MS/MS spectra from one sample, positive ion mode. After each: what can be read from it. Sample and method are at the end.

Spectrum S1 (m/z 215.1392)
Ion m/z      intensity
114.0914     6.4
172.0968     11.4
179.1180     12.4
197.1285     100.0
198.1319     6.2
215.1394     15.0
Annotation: [M+H]+, C10H18N2O3, C(CCCCC1NC(=O)NC1C)C(=O)O, Dethiobiotin [level 2]. RT = 2.9 min.
Fragment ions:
- 179.1180 C10H15N2O+ (2 H2O lost)
- 197.1285 C10H17N2O2+ (H2O lost)
- 215.1394 precursor

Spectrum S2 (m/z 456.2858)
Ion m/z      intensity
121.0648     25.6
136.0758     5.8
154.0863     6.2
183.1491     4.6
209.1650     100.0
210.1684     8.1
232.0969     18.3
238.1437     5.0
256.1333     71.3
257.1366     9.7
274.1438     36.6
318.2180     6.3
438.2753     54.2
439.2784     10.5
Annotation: Ion formula C26H38N3O4+; adduct and structure open. RT = 3.1 min.
Fragment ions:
- 121.0648 C8H9O+
- 136.0758 C8H10NO+
- 154.0863 C8H12NO2+
- 183.1491 C10H19N2O+
- 209.1650 C12H21N2O+
- 232.0969 C13H14NO3+
- 238.1437 C13H20NO3+
- 256.1333 C16H18NO2+
- 274.1438 C16H20NO3+
- 318.2180 C18H28N3O2+
- 438.2753 C26H36N3O3+ (H2O lost)

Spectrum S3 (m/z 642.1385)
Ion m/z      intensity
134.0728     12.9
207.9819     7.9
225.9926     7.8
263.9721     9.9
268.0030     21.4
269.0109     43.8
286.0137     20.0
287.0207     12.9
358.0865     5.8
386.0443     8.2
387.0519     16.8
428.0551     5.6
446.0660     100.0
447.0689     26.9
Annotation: Unassigned. RT = 2.7 min

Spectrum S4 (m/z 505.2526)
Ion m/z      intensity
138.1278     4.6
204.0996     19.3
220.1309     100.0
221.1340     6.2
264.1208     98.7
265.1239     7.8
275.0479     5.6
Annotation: No annotation. RT = 3.5 min

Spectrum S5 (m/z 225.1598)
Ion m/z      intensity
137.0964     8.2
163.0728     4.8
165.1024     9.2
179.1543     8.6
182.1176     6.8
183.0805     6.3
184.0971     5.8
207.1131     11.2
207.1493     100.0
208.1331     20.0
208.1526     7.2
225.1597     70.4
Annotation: Ion formula C12H21N2O2+; adduct and structure open. RT = 3.2 min.
Fragment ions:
- 137.0964 C9H13O+ (C3H8N2O lost)
- 165.1024 C9H13N2O+ (C3H8O lost)
- 179.1543 C11H19N2+ (CH2O2 lost)
- 182.1176 C10H16NO2+ (C2H5N lost)
- 207.1493 C12H19N2O+ (H2O lost)
- 208.1331 C12H18NO2+ (NH3 lost)
- 225.1597 precursor

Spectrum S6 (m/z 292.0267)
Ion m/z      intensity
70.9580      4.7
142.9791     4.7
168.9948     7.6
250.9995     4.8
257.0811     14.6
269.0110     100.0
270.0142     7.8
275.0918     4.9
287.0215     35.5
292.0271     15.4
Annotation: Unassigned. RT = 2.6 min

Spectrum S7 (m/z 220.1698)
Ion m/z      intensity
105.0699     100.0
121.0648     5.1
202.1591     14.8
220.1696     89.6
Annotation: C14H22NO+; most likely C14H21NO as [M+H]+. No structure assigned. RT = 3.3 min.
Fragment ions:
- 105.0699 C8H9+
- 121.0648 C8H9O+ (C6H13N lost)
- 202.1591 C14H20N+ (H2O lost)
- 220.1696 precursor
Structure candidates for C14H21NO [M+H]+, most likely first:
- 0.07 3-methyl-N-(2-phenylethyl)pentanamide, CCC(C)CC(=O)NCCc1ccccc1
- 0.05 Phenylethylamide 219.2, CCCCCC(=O)NCCc1ccccc1
- 0.88 not listed

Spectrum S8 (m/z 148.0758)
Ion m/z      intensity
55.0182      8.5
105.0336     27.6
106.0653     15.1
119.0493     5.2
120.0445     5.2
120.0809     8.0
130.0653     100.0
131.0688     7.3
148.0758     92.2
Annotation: Ion formula C9H10NO+; adduct and structure open. Possibly formed in the source. RT = 2.7 min.
Fragment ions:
- 55.0182 C3H3O+ (C6H7N lost)
- 105.0336 C7H5O+ (C2H5N lost)
- 106.0653 C7H8N+ (C2H2O lost)
- 119.0493 C8H7O+ (CH3N lost)
- 120.0445 C7H6NO+ (C2H4 lost)
- 120.0809 C8H10N+ (CO lost)
- 130.0653 C9H8N+ (H2O lost)
- 148.0758 precursor

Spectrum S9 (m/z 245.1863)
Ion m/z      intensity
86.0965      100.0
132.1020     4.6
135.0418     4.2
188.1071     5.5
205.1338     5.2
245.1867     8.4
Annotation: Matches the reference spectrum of Leucylleucine. Formula C12H24N2O3, ion [M+H]+, structure CC(C)CC(N)C(O)=NC(CC(C)C)C(=O)O. Ambiguous: H-Leu-Ile-OH (CCC(C)C(NC(=O)C(N)CC(C)C)C(=O)O) fits too. RT = 2.4 min.
Fragment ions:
- 86.0965 C5H12N+
- 132.1020 C6H14NO2+
- 245.1867 precursor

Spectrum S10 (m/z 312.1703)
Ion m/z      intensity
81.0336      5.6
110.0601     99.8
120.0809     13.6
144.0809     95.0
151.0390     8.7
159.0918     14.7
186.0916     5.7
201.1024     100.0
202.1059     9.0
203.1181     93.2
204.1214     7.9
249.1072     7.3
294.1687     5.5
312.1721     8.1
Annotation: Ion formula C18H22N3O2+; adduct and structure open. RT = 3.1 min.
Fragment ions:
- 81.0336 C5H5O+
- 110.0601 C6H8NO+
- 120.0809 C8H10N+
- 144.0809 C10H10N+
- 159.0918 C10H11N2+
- 186.0916 C12H12NO+
- 201.1024 C12H13N2O+
- 203.1181 C12H15N2O+
- 312.1721 precursor

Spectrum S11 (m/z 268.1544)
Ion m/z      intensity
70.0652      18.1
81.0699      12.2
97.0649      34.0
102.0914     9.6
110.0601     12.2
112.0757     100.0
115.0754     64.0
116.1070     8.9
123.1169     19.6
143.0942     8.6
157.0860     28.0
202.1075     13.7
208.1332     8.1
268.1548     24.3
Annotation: Ion formula C14H22NO4+; adduct and structure open. RT = 3.0 min.
Fragment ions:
- 70.0652 C4H8N+
- 81.0699 C6H9+
- 97.0649 C6H9O+
- 102.0914 C5H12NO+
- 110.0601 C6H8NO+
- 112.0757 C6H10NO+
- 115.0754 C6H11O2+
- 116.1070 C6H14NO+
- 123.1169 C9H15+
- 157.0860 C8H13O3+
- 202.1075 C9H16NO4+ (C5H6 lost)
- 208.1332 C12H18NO2+ (C2H4O2 lost)
- 268.1548 precursor

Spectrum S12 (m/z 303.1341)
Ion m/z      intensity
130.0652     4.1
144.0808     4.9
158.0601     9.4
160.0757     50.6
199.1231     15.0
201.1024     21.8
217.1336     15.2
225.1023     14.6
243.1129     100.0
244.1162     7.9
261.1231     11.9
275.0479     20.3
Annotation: C16H19N2O4+; most likely C16H18N2O4 as [M+H]+. No structure assigned. RT = 3.5 min.
Fragment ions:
- 130.0652 C9H8N+
- 144.0808 C10H10N+
- 158.0601 C10H8NO+
- 160.0757 C10H10NO+
- 199.1231 C13H15N2+
- 201.1024 C12H13N2O+
- 217.1336 C13H17N2O+ (C3H2O3 lost)
- 225.1023 C14H13N2O+ (C2H6O3 lost)
- 243.1129 C14H15N2O2+ (C2H4O2 lost)
- 261.1231 C14H17N2O3+ (C2H2O lost)

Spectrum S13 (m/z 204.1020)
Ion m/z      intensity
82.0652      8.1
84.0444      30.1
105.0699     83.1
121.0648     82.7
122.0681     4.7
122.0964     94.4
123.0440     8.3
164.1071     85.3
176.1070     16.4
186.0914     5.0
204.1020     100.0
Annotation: Ion formula C12H14NO2+; adduct and structure open. RT = 3.3 min.
Fragment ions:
- 82.0652 C5H8N+
- 84.0444 C4H6NO+
- 105.0699 C8H9+ (C4H5NO2 lost)
- 121.0648 C8H9O+ (C4H5NO lost)
- 122.0964 C8H12N+ (C4H2O2 lost)
- 123.0440 C7H7O2+ (C5H7N lost)
- 176.1070 C11H14NO+ (CO lost)
- 186.0914 C12H12NO+ (H2O lost)
- 204.1020 precursor

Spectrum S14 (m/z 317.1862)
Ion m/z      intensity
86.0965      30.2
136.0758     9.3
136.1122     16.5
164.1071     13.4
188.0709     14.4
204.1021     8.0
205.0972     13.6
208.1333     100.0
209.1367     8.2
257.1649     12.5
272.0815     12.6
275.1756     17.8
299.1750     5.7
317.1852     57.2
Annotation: C18H25N2O3+; most likely C18H24N2O3 as [M+H]+. No structure assigned. RT = 2.9 min.
Fragment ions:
- 86.0965 C5H12N+
- 136.0758 C8H10NO+
- 136.1122 C9H14N+
- 164.1071 C10H14NO+
- 188.0709 C11H10NO2+
- 204.1021 C12H14NO2+
- 205.0972 C11H13N2O2+
- 208.1333 C12H18NO2+
- 257.1649 C16H21N2O+ (C2H4O2 lost)
- 275.1756 C16H23N2O2+ (C2H2O lost)
- 299.1750 C18H23N2O2+ (H2O lost)
- 317.1852 precursor

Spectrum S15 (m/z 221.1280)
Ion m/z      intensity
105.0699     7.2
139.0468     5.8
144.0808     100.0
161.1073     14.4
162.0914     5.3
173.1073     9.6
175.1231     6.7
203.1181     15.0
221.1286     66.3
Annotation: Ion formula probably C12H17N2O2+. Class: Indoles and derivatives. RT = 3.5 min.
Fragment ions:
- 105.0699 C8H9+
- 144.0808 C10H10N+ (C2H7NO2 lost)
- 161.1073 C10H13N2+ (C2H4O2 lost)
- 162.0914 C10H12NO+ (C2H5NO lost)
- 173.1073 C11H13N2+ (CH4O2 lost)
- 175.1231 C11H15N2+ (CH2O2 lost)
- 203.1181 C12H15N2O+ (H2O lost)
- 221.1286 precursor

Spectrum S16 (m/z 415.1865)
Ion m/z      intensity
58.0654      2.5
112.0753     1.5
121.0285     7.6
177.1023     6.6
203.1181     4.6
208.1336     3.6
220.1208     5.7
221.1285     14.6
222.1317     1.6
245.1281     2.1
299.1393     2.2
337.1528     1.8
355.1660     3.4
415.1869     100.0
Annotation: Ion formula probably C22H27N2O6+. RT = 2.4 min.
Fragment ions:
- 58.0654 C3H8N+
- 112.0753 C6H10NO+
- 121.0285 C7H5O2+
- 177.1023 C10H13N2O+
- 203.1181 C12H15N2O+
- 208.1336 C12H18NO2+
- 220.1208 C12H16N2O2+•
- 221.1285 C12H17N2O2+
- 245.1281 C14H17N2O2+
- 299.1393 C17H19N2O3+
- 337.1528 C17H23NO6+•
- 355.1660 C20H23N2O4+ (C2H4O2 lost)
- 415.1869 precursor

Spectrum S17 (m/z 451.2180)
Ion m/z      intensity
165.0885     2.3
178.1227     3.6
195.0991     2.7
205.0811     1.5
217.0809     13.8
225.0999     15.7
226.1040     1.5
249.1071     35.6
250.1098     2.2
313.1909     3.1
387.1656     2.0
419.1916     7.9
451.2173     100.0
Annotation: Unknown. RT = 3.5 min

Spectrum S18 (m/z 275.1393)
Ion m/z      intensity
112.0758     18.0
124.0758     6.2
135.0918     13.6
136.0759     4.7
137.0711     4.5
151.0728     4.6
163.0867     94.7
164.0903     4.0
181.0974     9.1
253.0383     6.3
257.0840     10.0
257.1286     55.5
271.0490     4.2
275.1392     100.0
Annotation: C15H19N2O3+; most likely C15H18N2O3 as [M+H]+. No structure assigned. RT = 2.9 min.
Fragment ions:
- 112.0758 C6H10NO+
- 124.0758 C7H10NO+
- 135.0918 C8H11N2+
- 136.0759 C8H10NO+
- 137.0711 C7H9N2O+
- 163.0867 C9H11N2O+
- 181.0974 C9H13N2O2+ (C6H6O lost)
- 257.1286 C15H17N2O2+ (H2O lost)
- 275.1392 precursor

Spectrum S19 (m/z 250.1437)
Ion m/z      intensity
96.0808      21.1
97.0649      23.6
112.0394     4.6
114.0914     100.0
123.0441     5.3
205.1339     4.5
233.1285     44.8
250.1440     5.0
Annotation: Ion formula C14H20NO3+; adduct and structure open. RT = 3.3 min.
Fragment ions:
- 96.0808 C6H10N+
- 97.0649 C6H9O+
- 112.0394 C5H6NO2+
- 114.0914 C6H12NO+
- 123.0441 C7H7O2+
- 250.1440 precursor

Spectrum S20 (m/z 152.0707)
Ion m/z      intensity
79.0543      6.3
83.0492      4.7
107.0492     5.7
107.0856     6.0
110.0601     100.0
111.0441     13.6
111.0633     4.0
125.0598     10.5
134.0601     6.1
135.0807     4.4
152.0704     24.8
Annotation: Level 3: C8H9NO2 | [M+H]+ | Acetaminophen or isomer | c1cc(NC(C)=O)ccc1O Could also be 2-Acetamidophenol (CC(=O)Nc1ccccc1O). Class: Benzenoids > Phenols. RT = 2.5 min.
Fragment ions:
- 110.0601 C6H8NO+ (C2H2O lost)
- 111.0441 C6H7O2+ (C2H3N lost)
- 134.0601 C8H8NO+ (H2O lost)
- 152.0704 precursor

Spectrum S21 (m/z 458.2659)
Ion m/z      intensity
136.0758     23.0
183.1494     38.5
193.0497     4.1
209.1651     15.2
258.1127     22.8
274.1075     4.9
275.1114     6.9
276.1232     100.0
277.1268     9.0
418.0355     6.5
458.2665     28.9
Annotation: No annotation. RT = 2.8 min

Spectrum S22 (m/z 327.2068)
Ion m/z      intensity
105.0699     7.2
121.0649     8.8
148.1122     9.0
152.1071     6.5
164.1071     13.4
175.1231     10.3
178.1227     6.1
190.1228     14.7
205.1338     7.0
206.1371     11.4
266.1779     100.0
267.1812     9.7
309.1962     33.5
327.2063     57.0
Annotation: C20H27N2O2+; most likely C20H26N2O2 as [M+H]+. No structure assigned. RT = 3.5 min.
Fragment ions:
- 105.0699 C8H9+
- 121.0649 C8H9O+
- 148.1122 C10H14N+
- 152.1071 C9H14NO+
- 164.1071 C10H14NO+
- 175.1231 C11H15N2+
- 178.1227 C11H16NO+
- 190.1228 C12H16NO+
- 205.1338 C12H17N2O+
- 266.1779 C18H22N2+•
- 309.1962 C20H25N2O+ (H2O lost)
- 327.2063 precursor

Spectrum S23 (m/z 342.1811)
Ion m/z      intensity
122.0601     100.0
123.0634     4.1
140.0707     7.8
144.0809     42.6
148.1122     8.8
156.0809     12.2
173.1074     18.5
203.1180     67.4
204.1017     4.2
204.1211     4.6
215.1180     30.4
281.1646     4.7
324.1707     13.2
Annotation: Ion formula probably C19H24N3O3+. RT = 3.4 min.
Fragment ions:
- 122.0601 C7H8NO+
- 140.0707 C7H10NO2+
- 144.0809 C10H10N+
- 148.1122 C10H14N+
- 156.0809 C11H10N+
- 173.1074 C11H13N2+
- 203.1180 C12H15N2O+
- 204.1017 C12H14NO2+
- 215.1180 C13H15N2O+
- 281.1646 C18H21N2O+ (CH3NO2 lost)
- 324.1707 C19H22N3O2+ (H2O lost)

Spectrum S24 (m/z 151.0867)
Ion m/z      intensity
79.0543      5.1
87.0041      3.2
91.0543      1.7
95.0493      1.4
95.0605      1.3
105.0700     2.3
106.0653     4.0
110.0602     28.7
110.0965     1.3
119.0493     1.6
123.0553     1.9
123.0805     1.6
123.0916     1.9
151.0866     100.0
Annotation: Ion formula C8H11N2O+; adduct and structure open. RT = 2.7 min.
Fragment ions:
- 79.0543 C6H7+ (C2H4N2O lost)
- 91.0543 C7H7+ (CH4N2O lost)
- 95.0493 C6H7O+ (C2H4N2 lost)
- 95.0605 C5H7N2+ (C3H4O lost)
- 106.0653 C7H8N+ (CH3NO lost)
- 110.0602 C6H8NO+ (C2H3N lost)
- 123.0553 C6H7N2O+ (C2H4 lost)
- 123.0916 C7H11N2+ (CO lost)
- 151.0866 precursor

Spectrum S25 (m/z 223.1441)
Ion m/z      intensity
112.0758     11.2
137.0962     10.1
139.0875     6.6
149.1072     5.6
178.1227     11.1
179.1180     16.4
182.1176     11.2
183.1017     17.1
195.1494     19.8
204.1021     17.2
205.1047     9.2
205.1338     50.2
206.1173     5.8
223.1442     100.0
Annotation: Ion formula C12H19N2O2+; adduct and structure open. RT = 3.0 min.
Fragment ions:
- 112.0758 C6H10NO+
- 137.0962 C9H13O+ (C3H6N2O lost)
- 139.0875 C7H11N2O+ (C5H8O lost)
- 149.1072 C9H13N2+ (C3H6O2 lost)
- 178.1227 C11H16NO+ (CH3NO lost)
- 179.1180 C10H15N2O+ (C2H4O lost)
- 182.1176 C10H16NO2+ (C2H3N lost)
- 195.1494 C11H19N2O+ (CO lost)
- 205.1338 C12H17N2O+ (H2O lost)
- 206.1173 C12H16NO2+ (NH3 lost)
- 223.1442 precursor

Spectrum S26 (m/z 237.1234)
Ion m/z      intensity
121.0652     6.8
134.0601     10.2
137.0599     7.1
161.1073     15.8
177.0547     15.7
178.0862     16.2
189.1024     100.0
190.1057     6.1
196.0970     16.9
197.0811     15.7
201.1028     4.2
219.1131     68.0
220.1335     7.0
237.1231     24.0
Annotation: C12H17N2O3+; most likely C12H16N2O3 as [M+H]+. No structure assigned. RT = 3.0 min.
Fragment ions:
- 121.0652 C8H9O+
- 134.0601 C8H8NO+
- 137.0599 C8H9O2+
- 161.1073 C10H13N2+ (C2H4O3 lost)
- 177.0547 C10H9O3+ (C2H8N2 lost)
- 178.0862 C10H12NO2+ (C2H5NO lost)
- 189.1024 C11H13N2O+ (CH4O2 lost)
- 196.0970 C10H14NO3+ (C2H3N lost)
- 201.1028 C12H13N2O+ (2 H2O lost)
- 219.1131 C12H15N2O2+ (H2O lost)
- 237.1231 precursor

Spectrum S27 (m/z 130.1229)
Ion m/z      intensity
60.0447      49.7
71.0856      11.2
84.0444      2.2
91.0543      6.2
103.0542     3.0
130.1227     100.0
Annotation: C7H16NO+; most likely C7H15NO as [M+H]+. No structure assigned. RT = 2.9 min.
Fragment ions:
- 60.0447 C2H6NO+ (C5H10 lost)
- 71.0856 C5H11+ (C2H5NO lost)
- 130.1227 precursor
Structure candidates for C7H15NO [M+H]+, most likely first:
- 0.11 N-(2-methylbutyl)acetamide, CCC(C)CNC(C)=O
- 0.09 N-pentylacetamide, CCCCCNC(C)=O
- 0.07 N-(3-Methylbutyl)acetamide, CC(=O)NCCC(C)C
- 0.73 not listed

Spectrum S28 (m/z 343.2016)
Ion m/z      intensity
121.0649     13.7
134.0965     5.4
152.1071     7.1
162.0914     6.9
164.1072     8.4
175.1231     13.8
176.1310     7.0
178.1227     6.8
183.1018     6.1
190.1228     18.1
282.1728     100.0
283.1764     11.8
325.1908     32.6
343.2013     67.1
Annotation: C20H27N2O3+; most likely C20H26N2O3 as [M+H]+. No structure assigned. RT = 2.9 min.
Fragment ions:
- 121.0649 C8H9O+
- 134.0965 C9H12N+
- 152.1071 C9H14NO+
- 162.0914 C10H12NO+
- 164.1072 C10H14NO+
- 175.1231 C11H15N2+
- 178.1227 C11H16NO+
- 183.1018 C10H15O3+
- 190.1228 C12H16NO+
- 282.1728 C18H22N2O+•
- 325.1908 C20H25N2O2+ (H2O lost)
- 343.2013 precursor

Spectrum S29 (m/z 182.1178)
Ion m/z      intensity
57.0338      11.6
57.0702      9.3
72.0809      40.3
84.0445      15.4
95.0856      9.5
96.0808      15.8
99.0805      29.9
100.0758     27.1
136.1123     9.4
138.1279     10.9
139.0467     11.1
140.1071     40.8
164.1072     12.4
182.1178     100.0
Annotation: Ion formula C10H16NO2+; adduct and structure open. RT = 3.5 min.
Fragment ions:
- 57.0338 C3H5O+
- 57.0702 C4H9+
- 72.0809 C4H10N+
- 84.0445 C4H6NO+ (C6H10O lost)
- 95.0856 C7H11+ (C3H5NO2 lost)
- 96.0808 C6H10N+ (C4H6O2 lost)
- 99.0805 C6H11O+ (C4H5NO lost)
- 100.0758 C5H10NO+ (C5H6O lost)
- 136.1123 C9H14N+ (CH2O2 lost)
- 138.1279 C9H16N+ (CO2 lost)
- 140.1071 C8H14NO+ (C2H2O lost)
- 164.1072 C10H14NO+ (H2O lost)
- 182.1178 precursor

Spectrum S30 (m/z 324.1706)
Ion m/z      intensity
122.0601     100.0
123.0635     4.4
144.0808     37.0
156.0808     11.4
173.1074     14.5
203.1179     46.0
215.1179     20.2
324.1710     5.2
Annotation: C19H22N3O2+; most likely C19H21N3O2 as [M+H]+. No structure assigned. Class: Indoles and derivatives. RT = 3.4 min.
Fragment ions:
- 122.0601 C7H8NO+
- 144.0808 C10H10N+
- 156.0808 C11H10N+
- 173.1074 C11H13N2+
- 203.1179 C12H15N2O+
- 215.1179 C13H15N2O+
- 324.1710 precursor

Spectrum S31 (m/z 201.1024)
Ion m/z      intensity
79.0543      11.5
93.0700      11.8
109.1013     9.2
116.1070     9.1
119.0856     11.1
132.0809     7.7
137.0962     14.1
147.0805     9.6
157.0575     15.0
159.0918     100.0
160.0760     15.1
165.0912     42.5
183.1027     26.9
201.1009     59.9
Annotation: Ion formula C12H13N2O+; adduct and structure open. RT = 2.4 min.
Fragment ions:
- 79.0543 C6H7+
- 93.0700 C7H9+
- 119.0856 C9H11+ (C3H2N2O lost)
- 132.0809 C9H10N+ (C3H3NO lost)
- 147.0805 C10H11O+ (C2H2N2 lost)
- 159.0918 C10H11N2+ (C2H2O lost)
- 160.0760 C10H10NO+ (C2H3N lost)
- 201.1009 precursor

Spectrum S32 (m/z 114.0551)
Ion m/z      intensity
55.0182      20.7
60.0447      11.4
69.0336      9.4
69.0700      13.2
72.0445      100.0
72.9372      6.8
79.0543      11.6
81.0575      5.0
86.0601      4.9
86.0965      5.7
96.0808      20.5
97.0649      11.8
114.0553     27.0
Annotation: Ion formula C5H8NO2+; adduct and structure open. Possibly formed in the source. RT = 2.7 min.
Fragment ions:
- 55.0182 C3H3O+ (C2H5NO lost)
- 60.0447 C2H6NO+ (C3H2O lost)
- 69.0336 C4H5O+ (CH3NO lost)
- 72.0445 C3H6NO+ (C2H2O lost)
- 86.0601 C4H8NO+ (CO lost)
- 114.0553 precursor

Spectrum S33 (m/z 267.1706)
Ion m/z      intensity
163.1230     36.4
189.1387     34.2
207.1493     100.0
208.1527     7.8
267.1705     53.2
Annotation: C14H23N2O3+; most likely C14H22N2O3 as [M+H]+. No structure assigned. RT = 3.5 min.
Fragment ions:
- 163.1230 C10H15N2+
- 189.1387 C12H17N2+ (C2H6O3 lost)
- 207.1493 C12H19N2O+ (C2H4O2 lost)
- 267.1705 precursor

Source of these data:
Sample origin: Alternaria
MS platform: Q Exactive
Study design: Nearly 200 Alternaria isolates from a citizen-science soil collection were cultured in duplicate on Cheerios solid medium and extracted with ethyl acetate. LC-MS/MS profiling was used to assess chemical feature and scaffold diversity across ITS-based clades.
Material: fungal culture extract
Method: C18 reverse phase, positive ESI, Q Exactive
Time: 3 weeks
Extract: ethyl acetate
Dataset: Chemical and Genetic Fungal Diversity
